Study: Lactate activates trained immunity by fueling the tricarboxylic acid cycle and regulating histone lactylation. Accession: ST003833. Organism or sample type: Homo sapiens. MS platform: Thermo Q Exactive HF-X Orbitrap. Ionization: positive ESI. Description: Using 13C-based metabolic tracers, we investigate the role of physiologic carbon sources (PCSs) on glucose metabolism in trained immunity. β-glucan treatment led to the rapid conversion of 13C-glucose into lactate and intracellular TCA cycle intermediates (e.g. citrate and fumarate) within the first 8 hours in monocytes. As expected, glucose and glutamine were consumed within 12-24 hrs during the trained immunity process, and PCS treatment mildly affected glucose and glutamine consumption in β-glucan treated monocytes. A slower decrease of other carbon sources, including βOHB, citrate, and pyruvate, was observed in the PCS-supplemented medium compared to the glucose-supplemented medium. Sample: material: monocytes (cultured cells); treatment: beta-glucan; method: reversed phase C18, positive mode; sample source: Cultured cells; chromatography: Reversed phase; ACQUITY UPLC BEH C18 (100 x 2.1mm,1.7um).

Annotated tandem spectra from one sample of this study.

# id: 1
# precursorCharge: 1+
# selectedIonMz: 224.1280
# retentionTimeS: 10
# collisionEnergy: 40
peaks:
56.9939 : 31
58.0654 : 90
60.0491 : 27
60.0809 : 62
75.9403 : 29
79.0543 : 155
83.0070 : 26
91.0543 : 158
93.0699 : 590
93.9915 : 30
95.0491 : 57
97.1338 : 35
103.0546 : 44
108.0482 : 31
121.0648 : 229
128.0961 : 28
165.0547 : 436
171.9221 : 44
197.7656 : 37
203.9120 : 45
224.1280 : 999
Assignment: Peaks explained: 165.0547 C9H9O3+, 93.0699 C7H9+. Composition C12H18NO3+; not identified further. Confidence 1.00.
Possible structures for C12H18NO3 [M]+ (probability): tyrosine betaine, C[N+](C)(C)C(Cc1ccc(O)cc1)C(=O)O, p=0.10; C[N+](C)(C)CC(OC(=O)O)c1ccccc1 (in silico), p=0.05; something else, p=0.85

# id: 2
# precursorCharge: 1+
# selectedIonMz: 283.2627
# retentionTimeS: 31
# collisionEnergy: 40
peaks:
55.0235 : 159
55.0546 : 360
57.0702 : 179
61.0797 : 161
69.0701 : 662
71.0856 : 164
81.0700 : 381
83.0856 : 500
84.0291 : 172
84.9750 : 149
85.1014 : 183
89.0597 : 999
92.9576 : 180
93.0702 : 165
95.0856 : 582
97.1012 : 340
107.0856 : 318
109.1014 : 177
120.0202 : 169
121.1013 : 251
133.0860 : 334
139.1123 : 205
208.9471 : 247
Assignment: Assigned ions: 95.0856 C7H11+, 83.0856 C6H11+, 81.0700 C6H9+, 69.0701 C5H9+. Composition C18H35O2+; not identified further. Confidence 1.00.

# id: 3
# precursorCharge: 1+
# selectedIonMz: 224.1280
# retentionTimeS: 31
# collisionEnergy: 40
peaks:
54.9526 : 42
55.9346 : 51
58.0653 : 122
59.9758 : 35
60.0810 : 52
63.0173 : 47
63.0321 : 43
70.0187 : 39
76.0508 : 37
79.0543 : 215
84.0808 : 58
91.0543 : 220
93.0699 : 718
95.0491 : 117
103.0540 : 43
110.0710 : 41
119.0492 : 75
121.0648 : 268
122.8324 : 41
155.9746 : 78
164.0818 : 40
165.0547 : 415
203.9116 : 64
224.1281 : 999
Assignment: Assigned ions: 165.0547 C9H9O3+, 121.0648 C8H9O+, 93.0699 C7H9+, 91.0543 C7H7+, 79.0543 C6H7+, 58.0653 C3H8N+. Composition C12H18NO3+; not identified further. Confidence 1.00.
Possible structures for C12H18NO3 [M]+ (probability): tyrosine betaine, C[N+](C)(C)C(Cc1ccc(O)cc1)C(=O)O, p=0.10; C[N+](C)(C)CC(OC(=O)O)c1ccccc1 (in silico), p=0.05; something else, p=0.85

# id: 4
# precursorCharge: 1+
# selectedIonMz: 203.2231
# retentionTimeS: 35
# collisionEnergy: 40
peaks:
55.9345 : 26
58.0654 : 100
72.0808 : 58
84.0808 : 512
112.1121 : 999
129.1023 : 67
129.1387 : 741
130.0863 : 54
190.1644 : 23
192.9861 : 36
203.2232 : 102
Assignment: Assigned ions: 129.1387 C7H17N2+, 84.0808 C5H10N+. [M+H]+ of Spermine (C10H26N4); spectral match. NCCCNCCCCNCCCN. Belongs to Organic nitrogen compounds / Organonitrogen compounds.

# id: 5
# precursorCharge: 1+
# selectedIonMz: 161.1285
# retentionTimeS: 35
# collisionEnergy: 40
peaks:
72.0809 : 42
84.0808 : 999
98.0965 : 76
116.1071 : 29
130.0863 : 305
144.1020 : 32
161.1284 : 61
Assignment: Assigned ions: 130.0863 C6H12NO2+, 84.0808 C5H10N+. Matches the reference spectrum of N-Methyllysine. Formula C7H16N2O2, ion [M+H]+, structure CNCCCCC(N)C(=O)O.

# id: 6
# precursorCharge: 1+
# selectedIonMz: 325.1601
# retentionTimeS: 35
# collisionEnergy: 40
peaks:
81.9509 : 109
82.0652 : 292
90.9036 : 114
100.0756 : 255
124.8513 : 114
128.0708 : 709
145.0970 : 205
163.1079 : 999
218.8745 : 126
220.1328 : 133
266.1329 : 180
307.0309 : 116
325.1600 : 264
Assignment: Main product ions: 163.1079 C6H15N2O3+, 145.0970 C6H13N2O2+, 128.0708 C6H10NO2+, 100.0756 C5H10NO+, 82.0652 C5H8N+. C12H25N2O8+; most likely C12H24N2O8 as [M+H]+. No structure assigned. Confidence 0.96.
Possible structures for C12H24N2O8 [M+H]+ (probability): 5-(beta-galactosyloxy)-lysine, NCC(CCC(N)C(=O)O)OC1OC(CO)C(O)C(O)C1O, p=0.22; Galactosylhydroxylysine, NCCCCC(C(=O)O)N(O)C1OC(CO)C(O)C(O)C1O, p=0.03; something else, p=0.75

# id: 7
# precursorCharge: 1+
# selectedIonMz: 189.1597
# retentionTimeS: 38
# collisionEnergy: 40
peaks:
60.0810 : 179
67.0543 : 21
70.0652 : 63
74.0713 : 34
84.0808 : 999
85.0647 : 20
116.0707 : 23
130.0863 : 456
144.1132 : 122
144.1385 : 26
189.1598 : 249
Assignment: Main product ions: 130.0863 C6H12NO2+, 84.0808 C5H10N+, 70.0652 C4H8N+, 60.0810 C3H10N+. Composition C9H21N2O2+; not identified further. Confidence 1.00.

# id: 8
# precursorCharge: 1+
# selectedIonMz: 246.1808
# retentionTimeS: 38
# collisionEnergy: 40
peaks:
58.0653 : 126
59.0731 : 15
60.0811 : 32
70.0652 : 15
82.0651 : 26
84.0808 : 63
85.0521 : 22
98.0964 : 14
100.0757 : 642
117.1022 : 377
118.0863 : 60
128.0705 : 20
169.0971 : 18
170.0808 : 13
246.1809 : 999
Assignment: Fragments: 118.0863 C5H12NO2+, 117.1022 C5H13N2O+, 100.0757 C5H10NO+, 84.0808 C5H10N+, 60.0811 C3H10N+, 58.0653 C3H8N+. C11H24N3O3+; most likely C11H24N3O3 as [M]+. No structure assigned. Class: Carboxylic acids and derivatives. Confidence 0.70.
Possible structures for C11H24N3O3 [M]+ (probability): C[N+](C)(C)CC(=O)NCCCCC(N)C(=O)O, p=0.22; C[N+](C)(C)CC(=O)NC(CCCCN)C(=O)O (in silico), p=0.12; something else, p=0.66

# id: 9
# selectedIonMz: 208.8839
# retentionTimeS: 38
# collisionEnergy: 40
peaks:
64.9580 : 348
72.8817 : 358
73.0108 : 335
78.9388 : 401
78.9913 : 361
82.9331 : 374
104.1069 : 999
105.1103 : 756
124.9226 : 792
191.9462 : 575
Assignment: No annotation.

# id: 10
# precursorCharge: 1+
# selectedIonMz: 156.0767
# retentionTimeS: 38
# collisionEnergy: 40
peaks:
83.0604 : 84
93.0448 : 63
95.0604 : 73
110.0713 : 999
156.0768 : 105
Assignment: Peaks explained: 110.0713 C5H8N3+, 83.0604 C4H7N2+. [M+H]+ of histidine (C6H9N3O2); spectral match. NC(Cc1c[nH]cn1)C(=O)O

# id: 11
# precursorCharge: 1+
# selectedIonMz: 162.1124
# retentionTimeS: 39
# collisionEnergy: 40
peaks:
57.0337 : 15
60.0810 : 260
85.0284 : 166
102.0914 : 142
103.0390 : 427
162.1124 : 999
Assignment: Main product ions: 103.0390 C4H7O3+, 60.0810 C3H10N+. Composition C7H16NO3+; not identified further. Confidence 1.00.

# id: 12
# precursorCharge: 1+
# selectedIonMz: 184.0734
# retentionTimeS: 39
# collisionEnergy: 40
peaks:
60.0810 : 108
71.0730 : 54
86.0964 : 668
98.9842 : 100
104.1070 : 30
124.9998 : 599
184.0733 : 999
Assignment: Fragments: 124.9998 C2H6O4P+, 86.0964 C5H12N+. Composition C5H15NO4P+; not identified further. Confidence 1.00.
